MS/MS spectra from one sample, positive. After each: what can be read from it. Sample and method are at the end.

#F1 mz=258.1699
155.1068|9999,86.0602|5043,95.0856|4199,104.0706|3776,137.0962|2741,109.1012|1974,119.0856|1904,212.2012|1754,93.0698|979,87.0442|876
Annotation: C13H24NO4+; most likely C13H23NO4 as [M+H]+. No structure assigned. It comes off at 219 s.
Fragment ions: 155.1068 C9H15O2+ | 137.0962 C9H13O+ | 119.0856 C9H11+ | 109.1012 C8H13+ | 104.0706 C4H10NO2+ | 95.0856 C7H11+ | 93.0698 C7H9+ | 87.0442 C4H7O2+ | 86.0602 C4H8NO+

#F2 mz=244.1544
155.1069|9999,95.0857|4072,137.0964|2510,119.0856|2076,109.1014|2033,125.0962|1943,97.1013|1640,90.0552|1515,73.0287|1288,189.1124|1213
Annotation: Ion formula C12H22NO4+; adduct and structure open. It comes off at 221 s.
Fragment ions: 189.1124 C9H17O4+ (loss of C3H5N) | 155.1069 C9H15O2+ (loss of C3H7NO2) | 137.0964 C9H13O+ | 125.0962 C8H13O+ | 119.0856 C9H11+ | 109.1014 C8H13+ | 97.1013 C7H13+ | 95.0857 C7H11+ | 90.0552 C3H8NO2+ | 73.0287 C3H5O2+

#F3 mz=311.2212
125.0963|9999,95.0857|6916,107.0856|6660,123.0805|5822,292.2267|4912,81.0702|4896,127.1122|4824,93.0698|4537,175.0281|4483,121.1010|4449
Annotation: Ion formula C18H31O4+; adduct and structure open. It comes off at 226 s.
Fragment ions: 127.1122 C8H15O+ | 125.0963 C8H13O+ | 123.0805 C8H11O+ | 107.0856 C8H11+ | 95.0857 C7H11+ | 93.0698 C7H9+ | 81.0702 C6H9+

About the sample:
Mass spectrometer: Q Exactive
Run type: blank
Method: C18 RP-UHPLC Q Exactive positive
Study: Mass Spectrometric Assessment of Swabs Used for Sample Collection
